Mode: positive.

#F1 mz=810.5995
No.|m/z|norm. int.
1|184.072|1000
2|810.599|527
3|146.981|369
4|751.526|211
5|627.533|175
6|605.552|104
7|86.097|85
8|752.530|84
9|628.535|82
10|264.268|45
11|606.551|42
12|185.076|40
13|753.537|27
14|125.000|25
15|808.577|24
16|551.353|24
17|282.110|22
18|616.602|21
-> The ion is C44H86NNaO8P+. Class: Glycerophospholipids. Eluted at 8.6 min.
Annotated peaks: 86.097: C5H12N+; 146.981: C2H5NaO4P+; 264.268: C18H34N+; 751.526: C41H77NaO8P+; 810.599: precursor

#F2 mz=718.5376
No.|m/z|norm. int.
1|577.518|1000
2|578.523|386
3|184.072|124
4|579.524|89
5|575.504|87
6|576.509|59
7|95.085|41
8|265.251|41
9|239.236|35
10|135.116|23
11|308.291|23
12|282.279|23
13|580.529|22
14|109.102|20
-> The ion is C39H77NO8P+. Class: Glycerophospholipids. Eluted at 8.9 min.
Annotated peaks: 95.085: C7H11+; 184.072: C5H15NO4P+; 265.251: C18H33O+; 575.504: C37H67O4+; 576.509: C33H71NO4P+; 577.518: C37H69O4+

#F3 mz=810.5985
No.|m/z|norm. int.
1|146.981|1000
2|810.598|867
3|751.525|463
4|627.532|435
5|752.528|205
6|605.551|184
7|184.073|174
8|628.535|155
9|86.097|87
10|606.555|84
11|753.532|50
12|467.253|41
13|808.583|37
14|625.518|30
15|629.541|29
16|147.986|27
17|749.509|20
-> The ion is C44H86NNaO8P+. Class: Glycerophospholipids. Eluted at 8.9 min.
Annotated peaks: 86.097: C5H12N+; 146.981: C2H5NaO4P+; 467.253: C23H41NaO6P+; 751.525: C41H77NaO8P+; 810.598: precursor

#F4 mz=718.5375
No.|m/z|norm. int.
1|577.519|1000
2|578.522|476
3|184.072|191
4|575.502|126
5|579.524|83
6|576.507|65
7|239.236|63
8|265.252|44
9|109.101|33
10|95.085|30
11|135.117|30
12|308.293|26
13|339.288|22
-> The ion is C39H77NO8P+. Class: Glycerophospholipids. Eluted at 8.6 min.
Annotated peaks: 184.072: C5H15NO4P+; 239.236: C16H31O+; 265.252: C18H33O+; 575.502: C37H67O4+; 576.507: C33H71NO4P+; 577.519: C37H69O4+

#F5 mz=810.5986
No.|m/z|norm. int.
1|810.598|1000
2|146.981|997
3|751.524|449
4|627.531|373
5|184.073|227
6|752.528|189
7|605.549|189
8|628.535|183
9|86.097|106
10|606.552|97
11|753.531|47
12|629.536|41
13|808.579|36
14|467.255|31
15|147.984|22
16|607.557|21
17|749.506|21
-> The ion is C44H86NNaO8P+. Eluted at 8.9 min.
Annotated peaks: 86.097: C5H12N+; 146.981: C2H5NaO4P+; 751.524: C41H77NaO8P+; 810.598: precursor

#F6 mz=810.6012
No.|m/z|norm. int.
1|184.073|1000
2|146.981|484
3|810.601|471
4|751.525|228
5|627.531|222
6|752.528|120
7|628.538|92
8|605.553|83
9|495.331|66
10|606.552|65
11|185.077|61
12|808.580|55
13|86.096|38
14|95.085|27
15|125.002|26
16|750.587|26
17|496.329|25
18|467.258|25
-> The ion is C44H86NNaO8P+. Class: Glycerophospholipids. Eluted at 8.7 min.
Annotated peaks: 146.981: C2H5NaO4P+; 605.553: C39H73O4+; 751.525: C41H77NaO8P+; 810.601: precursor

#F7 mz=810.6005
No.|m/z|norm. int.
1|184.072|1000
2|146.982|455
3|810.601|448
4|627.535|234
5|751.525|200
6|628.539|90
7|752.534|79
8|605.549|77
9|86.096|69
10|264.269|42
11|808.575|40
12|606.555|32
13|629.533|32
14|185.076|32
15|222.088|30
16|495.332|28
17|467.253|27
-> The ion is C44H86NNaO8P+. Class: Glycerophospholipids. Eluted at 8.7 min.
Annotated peaks: 86.096: C5H12N+; 146.982: C2H5NaO4P+; 264.269: C18H34N+; 751.525: C41H77NaO8P+; 810.601: precursor

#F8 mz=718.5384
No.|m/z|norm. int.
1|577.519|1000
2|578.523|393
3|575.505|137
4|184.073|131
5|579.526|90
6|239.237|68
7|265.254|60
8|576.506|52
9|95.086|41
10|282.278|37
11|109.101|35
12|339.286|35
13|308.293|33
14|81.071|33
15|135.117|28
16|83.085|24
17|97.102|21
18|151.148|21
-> The ion is C39H77NO8P+. Eluted at 8.8 min.
Annotated peaks: 95.086: C7H11+; 184.073: C5H15NO4P+; 239.237: C16H31O+; 265.254: C18H33O+; 575.505: C37H67O4+; 577.519: C37H69O4+

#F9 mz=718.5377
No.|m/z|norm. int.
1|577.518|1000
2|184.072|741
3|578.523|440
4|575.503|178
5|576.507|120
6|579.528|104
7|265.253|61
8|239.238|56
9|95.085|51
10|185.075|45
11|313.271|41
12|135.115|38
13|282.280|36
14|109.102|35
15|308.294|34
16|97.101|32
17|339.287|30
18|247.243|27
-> The ion is C39H77NO8P+. Class: Glycerophospholipids. Eluted at 9.1 min.
Annotated peaks: 95.085: C7H11+; 184.072: C5H15NO4P+; 239.238: C16H31O+; 265.253: C18H33O+; 313.271: C19H37O3+; 575.503: C37H67O4+; 576.507: C33H71NO4P+; 577.518: C37H69O4+

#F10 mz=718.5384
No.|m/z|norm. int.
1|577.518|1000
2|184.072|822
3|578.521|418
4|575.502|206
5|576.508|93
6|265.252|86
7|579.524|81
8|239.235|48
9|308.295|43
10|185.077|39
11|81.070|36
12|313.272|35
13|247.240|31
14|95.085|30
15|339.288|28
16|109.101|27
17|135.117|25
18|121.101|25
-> The ion is C39H77NO8P+. Class: Glycerophospholipids. Eluted at 9.2 min.
Annotated peaks: 184.072: C5H15NO4P+; 239.235: C16H31O+; 265.252: C18H33O+; 308.295: C20H38NO+; 575.502: C37H67O4+; 576.508: C33H71NO4P+; 577.518: C37H69O4+

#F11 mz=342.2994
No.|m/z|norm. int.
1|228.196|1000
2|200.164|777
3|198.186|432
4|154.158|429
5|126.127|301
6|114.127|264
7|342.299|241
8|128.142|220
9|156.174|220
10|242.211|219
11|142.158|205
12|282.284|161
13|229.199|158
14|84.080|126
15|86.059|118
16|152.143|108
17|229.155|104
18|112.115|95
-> Formula C20H39NO3 ([M+H]+), rings plus double bonds: 2. No structure assigned. Eluted at 8.6 min.
Annotated peaks: 84.080: C5H10N+; 86.059: C4H8NO+; 114.127: C7H16N+; 126.127: C8H16N+; 128.142: C8H18N+; 142.158: C9H20N+; 152.143: C10H18N+; 154.158: C10H20N+; 156.174: C10H22N+; 198.186: C12H24NO+; 200.164: C11H22NO2+; 228.196: C13H26NO2+; 242.211: C14H28NO2+; 342.299: precursor

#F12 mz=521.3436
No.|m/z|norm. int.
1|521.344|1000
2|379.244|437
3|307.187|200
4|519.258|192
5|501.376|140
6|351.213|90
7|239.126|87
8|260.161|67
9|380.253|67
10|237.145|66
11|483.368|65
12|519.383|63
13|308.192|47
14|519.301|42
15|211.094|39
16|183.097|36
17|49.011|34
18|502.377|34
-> No annotation. Eluted at 8.9 min.

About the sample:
Organism: Pseudomonas aeruginosa
Acquired on: impact
Medium: Soothill artificial sputum medium
Time: 72 h
Strain: PAO1
Porcine gastric mucin % w/v: 0.5
Setting: static 24-well plate, 37 C
Project: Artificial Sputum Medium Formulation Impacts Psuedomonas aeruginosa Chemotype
